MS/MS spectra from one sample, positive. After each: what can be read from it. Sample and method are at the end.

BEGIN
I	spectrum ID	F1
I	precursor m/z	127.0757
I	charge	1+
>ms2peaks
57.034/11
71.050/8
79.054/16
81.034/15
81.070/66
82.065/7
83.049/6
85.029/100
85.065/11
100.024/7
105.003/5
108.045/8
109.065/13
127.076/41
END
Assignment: Composition C7H11O2+; not identified further. (p = 1.00). Observed at 0.7 min.

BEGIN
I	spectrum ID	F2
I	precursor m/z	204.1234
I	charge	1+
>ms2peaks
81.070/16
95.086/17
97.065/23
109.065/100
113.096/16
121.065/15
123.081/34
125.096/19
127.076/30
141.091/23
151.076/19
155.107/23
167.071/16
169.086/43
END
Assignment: Composition C9H18NO4+; not identified further. (p = 1.00). Observed at 0.8 min.

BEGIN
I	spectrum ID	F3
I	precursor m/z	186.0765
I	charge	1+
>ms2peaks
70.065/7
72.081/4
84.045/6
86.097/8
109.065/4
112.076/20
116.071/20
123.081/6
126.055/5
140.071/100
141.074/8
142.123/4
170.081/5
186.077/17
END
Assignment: Main product ions: 140.071 C7H10NO2+, 116.071 C5H10NO2+, 112.076 C6H10NO+, 86.097 C5H12N+, 84.045 C4H6NO+, 70.065 C4H8N+. Composition C8H12NO4+; not identified further. (p = 1.00). Observed at 0.4 min.

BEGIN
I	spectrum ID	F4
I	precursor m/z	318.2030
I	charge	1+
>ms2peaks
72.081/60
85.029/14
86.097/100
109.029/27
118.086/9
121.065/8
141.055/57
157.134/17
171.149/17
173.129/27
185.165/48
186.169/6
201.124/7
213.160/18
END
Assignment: Peaks explained: 141.055 C7H9O3+, 86.097 C5H12N+, 72.081 C4H10N+. Ion C14H28N3O5+, likely [M+H]+ of C14H27N3O5; structure open. (p = 0.96). Observed at 0.5 min.

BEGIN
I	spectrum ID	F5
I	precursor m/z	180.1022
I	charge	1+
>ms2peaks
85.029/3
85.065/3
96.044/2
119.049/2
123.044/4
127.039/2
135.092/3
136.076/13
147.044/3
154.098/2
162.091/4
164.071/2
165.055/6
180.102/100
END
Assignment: Assigned ions: 164.071 C9H10NO2+, 162.091 C10H12NO+, 136.076 C8H10NO+, 123.044 C7H7O2+, 85.065 C5H9O+, 85.029 C4H5O2+. Composition C10H14NO2+; not identified further. (p = 0.98). Observed at 0.5 min.

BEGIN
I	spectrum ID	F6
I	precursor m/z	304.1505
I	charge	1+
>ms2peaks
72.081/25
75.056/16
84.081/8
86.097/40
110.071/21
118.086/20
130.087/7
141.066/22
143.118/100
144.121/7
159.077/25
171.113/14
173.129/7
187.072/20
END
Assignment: Assigned ions: 159.077 C6H11N2O3+, 143.118 C7H15N2O+, 86.097 C5H12N+, 72.081 C4H10N+. Ion C12H22N3O6+, likely [M+H]+ of C12H21N3O6; structure open. (p = 0.98). Observed at 0.4 min.
Candidates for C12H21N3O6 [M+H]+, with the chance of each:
  Gly-Ile-Asp, CCC(C)C(NC(=O)CN)C(=O)NC(CC(=O)O)C(=O)O 9%
  Gly-Leu-Asp, CC(C)CC(NC(=O)CN)C(=O)NC(CC(=O)O)C(=O)O 4%
  none of these 87%

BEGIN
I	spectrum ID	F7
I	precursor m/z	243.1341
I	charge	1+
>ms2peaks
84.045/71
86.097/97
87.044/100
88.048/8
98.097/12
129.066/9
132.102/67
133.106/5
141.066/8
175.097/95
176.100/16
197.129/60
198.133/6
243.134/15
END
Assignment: Fragment formulas: 87.044 C4H7O2+, 86.097 C5H12N+. Composition C11H19N2O4+; not identified further. (p = 1.00). Observed at 0.7 min.

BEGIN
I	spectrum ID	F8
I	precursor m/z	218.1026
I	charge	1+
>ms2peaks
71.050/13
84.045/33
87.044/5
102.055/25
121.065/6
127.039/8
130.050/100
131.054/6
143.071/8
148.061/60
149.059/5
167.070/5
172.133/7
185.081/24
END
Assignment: Ion C9H16NO5+, likely [M+H]+ of C9H15NO5; structure open. (p = 0.94). Observed at 0.8 min.
Candidates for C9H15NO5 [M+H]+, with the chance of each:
  2-(butanoylamino)pentanedioic acid, CCCC(=O)NC(CCC(=O)O)C(=O)O 42%
  none of these 58%

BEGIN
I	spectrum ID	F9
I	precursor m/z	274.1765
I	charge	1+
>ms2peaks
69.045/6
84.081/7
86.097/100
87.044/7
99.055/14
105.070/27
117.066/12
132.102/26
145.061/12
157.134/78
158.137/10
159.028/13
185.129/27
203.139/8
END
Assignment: Assigned ions: 157.134 C8H17N2O+, 86.097 C5H12N+. Ion C12H24N3O4+, likely [M+H]+ of C12H23N3O4; structure open. (p = 0.96). Observed at 0.6 min.
Candidates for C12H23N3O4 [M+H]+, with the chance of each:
  Ala-Leu-Ala, CC(C)CC(NC(=O)C(C)N)C(=O)NC(C)C(=O)O 17%
  Ala-Ile-Ala, CCC(C)C(NC(=O)C(C)N)C(=O)NC(C)C(=O)O 10%
  Ala-Ala-Ile, CCC(C)C(NC(=O)C(C)NC(=O)C(C)N)C(=O)O 7%
  Leu-Ala-Ala, CC(C)CC(N)C(=O)NC(C)C(=O)NC(C)C(=O)O 4%
  none of these 62%

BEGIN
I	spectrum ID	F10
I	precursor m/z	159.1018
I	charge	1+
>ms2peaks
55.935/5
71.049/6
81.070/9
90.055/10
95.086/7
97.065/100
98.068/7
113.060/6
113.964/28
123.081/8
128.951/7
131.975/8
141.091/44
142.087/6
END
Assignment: Fragments: 141.091 C8H13O2+, 123.081 C8H11O+, 97.065 C6H9O+, 81.070 C6H9+. Composition C8H15O3+; not identified further. (p = 0.99). Observed at 0.7 min.

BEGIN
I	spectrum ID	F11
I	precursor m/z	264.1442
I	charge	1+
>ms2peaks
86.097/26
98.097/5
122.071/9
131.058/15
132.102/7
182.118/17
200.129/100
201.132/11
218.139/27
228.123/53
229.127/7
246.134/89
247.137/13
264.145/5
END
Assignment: Assigned ions: 246.134 C11H20NO5+, 228.123 C11H18NO4+, 218.139 C10H20NO4+, 200.129 C10H18NO3+, 182.118 C10H16NO2+, 86.097 C5H12N+. Level 3: related to the [M+H]+ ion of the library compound, CC(C)CC(NC(C=O)C(O)C(O)C(O)CO)C(=O)O, with -CH2O (-30.0106 Da). Ion C11H22NO6+, neutral C11H21NO6. The scaffold is a hypothesis. Observed at 0.4 min.

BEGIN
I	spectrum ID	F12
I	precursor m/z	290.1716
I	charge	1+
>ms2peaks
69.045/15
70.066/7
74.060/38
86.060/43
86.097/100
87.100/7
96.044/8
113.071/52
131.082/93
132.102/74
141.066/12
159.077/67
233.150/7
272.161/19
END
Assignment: Main product ions: 131.082 C5H11N2O2+, 86.097 C5H12N+. Ion C12H24N3O5+, likely [M+H]+ of C12H23N3O5; structure open. (p = 0.98). Observed at 0.7 min.
Candidates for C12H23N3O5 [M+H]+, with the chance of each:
  Gly-Thr-Leu, CC(C)CC(NC(=O)C(NC(=O)CN)C(C)O)C(=O)O 12%
  Ser-Ala-Leu, CC(C)CC(NC(=O)C(C)NC(=O)C(N)CO)C(=O)O 3%
  none of these 85%

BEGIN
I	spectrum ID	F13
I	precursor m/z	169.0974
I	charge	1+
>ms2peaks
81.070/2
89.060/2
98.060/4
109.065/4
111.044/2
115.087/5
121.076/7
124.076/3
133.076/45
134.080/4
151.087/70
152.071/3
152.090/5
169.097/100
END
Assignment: Composition C8H13N2O2+; not identified further. (p = 1.00). Observed at 0.5 min.

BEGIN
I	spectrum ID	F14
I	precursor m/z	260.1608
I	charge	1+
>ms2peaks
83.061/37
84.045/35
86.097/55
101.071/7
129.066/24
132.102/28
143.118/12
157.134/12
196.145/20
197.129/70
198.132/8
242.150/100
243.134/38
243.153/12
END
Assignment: Ion C11H22N3O4+, likely [M+H]+ of C11H21N3O4; structure open. (p = 1.00). Observed at 0.5 min.
Candidates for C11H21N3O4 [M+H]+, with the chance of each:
  Gln-Ile, CCC(C)C(NC(=O)C(N)CCC(N)=O)C(=O)O 10%
  Gln-Leu, CC(C)CC(NC(=O)C(N)CCC(N)=O)C(=O)O 6%
  none of these 84%

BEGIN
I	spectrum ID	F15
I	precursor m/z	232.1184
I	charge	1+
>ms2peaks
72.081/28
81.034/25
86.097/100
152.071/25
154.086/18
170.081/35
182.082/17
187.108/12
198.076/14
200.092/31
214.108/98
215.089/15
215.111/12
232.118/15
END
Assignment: Peaks explained: 214.108 C10H16NO4+, 200.092 C9H14NO4+, 170.081 C8H12NO3+, 86.097 C5H12N+. Ion C10H18NO5+, likely [M+H]+ of C10H17NO5; structure open. (p = 0.91). Observed at 0.4 min.

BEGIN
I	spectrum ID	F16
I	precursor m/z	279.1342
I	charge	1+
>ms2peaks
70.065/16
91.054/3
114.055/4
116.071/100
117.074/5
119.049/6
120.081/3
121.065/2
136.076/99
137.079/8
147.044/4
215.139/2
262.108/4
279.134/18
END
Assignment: [M+H]+ of tyrosyl-proline (C14H18N2O4); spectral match. NC(Cc1ccc(O)cc1)C(=O)N1CCCC1C(=O)O. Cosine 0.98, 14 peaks. Observed at 0.7 min.

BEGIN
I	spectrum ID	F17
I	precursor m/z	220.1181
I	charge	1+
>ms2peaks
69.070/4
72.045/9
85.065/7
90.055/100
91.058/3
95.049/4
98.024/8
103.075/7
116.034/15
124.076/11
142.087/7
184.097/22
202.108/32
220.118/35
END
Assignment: Peaks explained: 202.108 C9H16NO4+, 184.097 C9H14NO3+, 116.034 C4H6NO3+, 90.055 C3H8NO2+. pantothenic acid, C9H17NO5, [M+H]+, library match (level 2). SMILES CC(C)(CO)C(O)C(=O)NCCC(=O)O. Observed at 0.6 min.

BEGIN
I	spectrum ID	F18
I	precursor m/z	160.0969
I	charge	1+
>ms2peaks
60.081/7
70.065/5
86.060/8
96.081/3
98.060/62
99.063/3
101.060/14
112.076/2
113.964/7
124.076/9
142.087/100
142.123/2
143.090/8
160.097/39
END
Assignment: Composition C7H14NO3+; not identified further. (p = 1.00). Observed at 0.4 min.

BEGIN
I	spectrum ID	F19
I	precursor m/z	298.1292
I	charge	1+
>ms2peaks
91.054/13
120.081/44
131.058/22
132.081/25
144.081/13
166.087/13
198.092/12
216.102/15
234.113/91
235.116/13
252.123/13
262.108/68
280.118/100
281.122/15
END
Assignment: Main product ions: 280.118 C14H18NO5+, 234.113 C13H16NO3+. Level 3: related to the [M+H]+ ion of a known compound, O=CC(NC(Cc1ccccc1)C(=O)O)C(O)C(O)C(O)CO, with -CH2O (-30.0106 Da). Likely C14H19NO6, observed as [M+H]+. The scaffold is a hypothesis. Observed at 0.6 min.

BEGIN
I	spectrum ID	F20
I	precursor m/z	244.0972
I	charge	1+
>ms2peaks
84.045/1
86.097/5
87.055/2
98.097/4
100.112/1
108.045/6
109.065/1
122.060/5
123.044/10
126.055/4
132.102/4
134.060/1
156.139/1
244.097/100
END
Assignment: Fragment formulas: 126.055 C6H8NO2+, 123.044 C7H7O2+, 122.060 C7H8NO+, 108.045 C6H6NO+. Ion C14H14NO3+, likely [M+H]+ of C14H13NO3; structure open. (p = 0.73). Observed at 0.8 min.

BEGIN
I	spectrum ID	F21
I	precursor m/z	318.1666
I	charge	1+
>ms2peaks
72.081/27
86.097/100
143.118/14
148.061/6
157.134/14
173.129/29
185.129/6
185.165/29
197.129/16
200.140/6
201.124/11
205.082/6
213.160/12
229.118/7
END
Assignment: Fragments: 185.165 C10H21N2O+, 173.129 C8H17N2O2+, 86.097 C5H12N+, 72.081 C4H10N+. Ion C13H24N3O6+, likely [M+H]+ of C13H23N3O6; structure open. (p = 0.97). Observed at 0.5 min.

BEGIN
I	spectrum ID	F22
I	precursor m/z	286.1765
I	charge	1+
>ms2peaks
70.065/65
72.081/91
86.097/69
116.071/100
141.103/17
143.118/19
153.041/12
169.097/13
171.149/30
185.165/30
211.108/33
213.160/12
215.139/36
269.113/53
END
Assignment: Assigned ions: 116.071 C5H10NO2+, 86.097 C5H12N+, 72.081 C4H10N+. Ion C13H24N3O4+, likely [M+H]+ of C13H23N3O4; structure open. (p = 0.93). Observed at 0.5 min.
Candidates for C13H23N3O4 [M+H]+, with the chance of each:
  Ala-Val-Pro, CC(N)C(=O)NC(C(=O)N1CCCC1C(=O)O)C(C)C 30%
  none of these 70%

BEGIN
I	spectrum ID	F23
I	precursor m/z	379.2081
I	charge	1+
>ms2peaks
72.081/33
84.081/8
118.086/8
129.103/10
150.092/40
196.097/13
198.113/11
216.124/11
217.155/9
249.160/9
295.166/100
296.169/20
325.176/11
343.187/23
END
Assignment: Fragments: 343.187 C16H27N2O6+, 295.166 C15H23N2O4+, 198.113 C10H16NO3+, 196.097 C10H14NO3+, 150.092 C9H12NO+, 72.081 C4H10N+. Ion C16H31N2O8+, likely [M+H]+ of C16H30N2O8; structure open. (p = 0.99). Observed at 0.5 min.
Candidates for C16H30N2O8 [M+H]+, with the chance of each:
  CC(C)C(NC(=O)C(NCC(=O)C(O)C(O)C(O)CO)C(C)C)C(=O)O (in silico) 12%
  CC(C)C(NC(=O)C(NCC1(O)OC(CO)C(O)C1O)C(C)C)C(=O)O (in silico) 4%
  none of these 84%

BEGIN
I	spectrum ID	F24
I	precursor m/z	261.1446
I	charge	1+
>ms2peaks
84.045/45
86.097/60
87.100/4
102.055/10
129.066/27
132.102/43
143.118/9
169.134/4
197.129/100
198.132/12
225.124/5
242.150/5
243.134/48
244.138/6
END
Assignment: Fragment formulas: 243.134 C11H19N2O4+, 197.129 C10H17N2O2+, 86.097 C5H12N+. Ion C11H21N2O5+, likely [M+H]+ of C11H20N2O5; structure open. (p = 0.99). Observed at 0.6 min.
Candidates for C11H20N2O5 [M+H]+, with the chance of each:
  glutamylisoleucine, CCC(C)C(NC(=O)C(N)CCC(=O)O)C(=O)O 43%
  Glu-Leu, CC(C)CC(NC(=O)C(N)CCC(=O)O)C(=O)O 3%
  gamma-Glu-Ile, CCC(C)C(NC(=O)CCC(N)C(=O)O)C(=O)O 3%
  none of these 51%

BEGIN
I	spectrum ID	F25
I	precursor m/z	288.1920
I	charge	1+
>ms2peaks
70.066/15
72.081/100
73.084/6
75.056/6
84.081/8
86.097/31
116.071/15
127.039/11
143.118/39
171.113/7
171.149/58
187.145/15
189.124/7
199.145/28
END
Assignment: Ion C13H26N3O4+, likely [M+H]+ of C13H25N3O4; structure open. (p = 0.97). Observed at 0.5 min.

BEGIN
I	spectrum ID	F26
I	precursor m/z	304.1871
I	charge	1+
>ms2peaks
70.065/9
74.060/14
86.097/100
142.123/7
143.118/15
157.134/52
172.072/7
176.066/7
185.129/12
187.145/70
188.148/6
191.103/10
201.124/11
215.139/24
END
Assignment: Main product ions: 187.145 C9H19N2O2+, 157.134 C8H17N2O+, 86.097 C5H12N+. Ion C13H26N3O5+, likely [M+H]+ of C13H25N3O5; structure open. Class: Polypeptides. (p = 0.96). Observed at 0.6 min.
Candidates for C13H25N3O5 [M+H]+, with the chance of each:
  Leu-Ala-Thr, CC(C)CC(N)C(=O)NC(C)C(=O)NC(C(=O)O)C(C)O 11%
  none of these 89%

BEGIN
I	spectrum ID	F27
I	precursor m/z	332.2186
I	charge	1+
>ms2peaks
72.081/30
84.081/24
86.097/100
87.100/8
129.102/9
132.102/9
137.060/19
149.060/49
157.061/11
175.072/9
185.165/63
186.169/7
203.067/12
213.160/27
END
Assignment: Fragments: 213.160 C11H21N2O2+, 185.165 C10H21N2O+, 149.060 C9H9O2+, 86.097 C5H12N+, 84.081 C5H10N+, 72.081 C4H10N+. Ion C15H30N3O5+, likely [M+H]+ of C15H29N3O5; structure open. (p = 0.94). Observed at 0.8 min.
Candidates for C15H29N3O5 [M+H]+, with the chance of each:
  Leu-Val-Thr, CC(C)CC(N)C(=O)NC(C(=O)NC(C(=O)O)C(C)O)C(C)C 8%
  Ile-Val-Thr, CCC(C)C(N)C(=O)NC(C(=O)NC(C(=O)O)C(C)O)C(C)C 3%
  none of these 89%

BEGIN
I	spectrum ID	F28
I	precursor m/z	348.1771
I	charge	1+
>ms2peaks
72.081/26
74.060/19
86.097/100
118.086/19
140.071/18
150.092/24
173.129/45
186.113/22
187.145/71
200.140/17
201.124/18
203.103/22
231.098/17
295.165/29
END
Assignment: Main product ions: 203.103 C8H15N2O4+, 187.145 C9H19N2O2+, 173.129 C8H17N2O2+, 150.092 C9H12NO+, 86.097 C5H12N+, 72.081 C4H10N+. Ion C14H26N3O7+, likely [M+H]+ of C14H25N3O7; structure open. Class: Polypeptides. (p = 0.97). Observed at 0.5 min.

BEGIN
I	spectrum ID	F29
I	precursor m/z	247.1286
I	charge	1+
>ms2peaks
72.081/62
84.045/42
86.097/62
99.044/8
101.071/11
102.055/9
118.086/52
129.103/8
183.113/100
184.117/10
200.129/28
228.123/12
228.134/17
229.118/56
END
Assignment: Fragments: 229.118 C10H17N2O4+, 183.113 C9H15N2O2+, 86.097 C5H12N+, 72.081 C4H10N+. Ion C10H19N2O5+, likely [M+H]+ of C10H18N2O5; structure open. (p = 1.00). Observed at 0.4 min.
Candidates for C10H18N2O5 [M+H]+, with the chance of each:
  H-glu-val-oh, CC(C)C(NC(=O)C(N)CCC(=O)O)C(=O)O 49%
  gamma-glutamylvaline, CC(C)C(NC(=O)CCC(N)C(=O)O)C(=O)O 9%
  none of these 42%

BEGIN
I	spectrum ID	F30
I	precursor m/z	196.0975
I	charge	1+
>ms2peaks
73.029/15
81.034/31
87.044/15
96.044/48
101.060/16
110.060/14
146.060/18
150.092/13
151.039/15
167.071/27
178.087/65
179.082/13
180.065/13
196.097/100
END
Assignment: Assigned ions: 178.087 C10H12NO2+, 96.044 C5H6NO+. Composition C10H14NO3+; not identified further. (p = 0.99). Observed at 0.5 min.

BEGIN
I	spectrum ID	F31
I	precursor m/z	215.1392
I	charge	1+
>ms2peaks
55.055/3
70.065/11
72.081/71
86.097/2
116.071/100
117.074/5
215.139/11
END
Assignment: Characteristic ions: 72.081 valine immonium. Valylproline, C10H18N2O3, [M+H]+, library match (level 2). SMILES CC(C)C(N)C(=O)N1CCCC1C(=O)O Stereochemistry is not determined. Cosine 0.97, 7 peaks. Co-elutes with F26, which gives this ion as a fragment: possibly formed in the source. Observed at 0.6 min.

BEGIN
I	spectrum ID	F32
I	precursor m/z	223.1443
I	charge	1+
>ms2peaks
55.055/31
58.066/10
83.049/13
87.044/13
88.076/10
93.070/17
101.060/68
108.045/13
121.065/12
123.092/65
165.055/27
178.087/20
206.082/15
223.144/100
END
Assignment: Fragments: 178.087 C10H12NO2+, 123.092 C7H11N2+, 108.045 C6H6NO+, 101.060 C5H9O2+, 93.070 C7H9+, 55.055 C4H7+. Tentative composition C12H19N2O2+. (p = 0.79). Observed at 0.5 min.

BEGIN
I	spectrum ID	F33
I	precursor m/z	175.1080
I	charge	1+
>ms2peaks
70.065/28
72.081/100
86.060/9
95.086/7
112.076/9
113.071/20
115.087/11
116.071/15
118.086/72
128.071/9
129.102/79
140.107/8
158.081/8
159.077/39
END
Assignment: Fragments: 159.077 C6H11N2O3+, 129.102 C6H13N2O+, 118.086 C5H12NO2+, 113.071 C5H9N2O+, 72.081 C4H10N+, 70.065 C4H8N+. Formula C7H14N2O3, ion [M+H]+. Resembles Gly-Val (CC(C)C(NC(=O)CN)C(=O)O) but not peak for peak; possibly an isomer. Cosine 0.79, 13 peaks. Observed at 0.4 min.

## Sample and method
Sample origin: Homo sapiens
MS platform: Q Exactive
Study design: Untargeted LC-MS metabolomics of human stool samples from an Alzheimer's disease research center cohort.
This injection: material: stool
Title: U19 Stanford ADRC Samples
Keywords: metabolomics, stool samples
Accession: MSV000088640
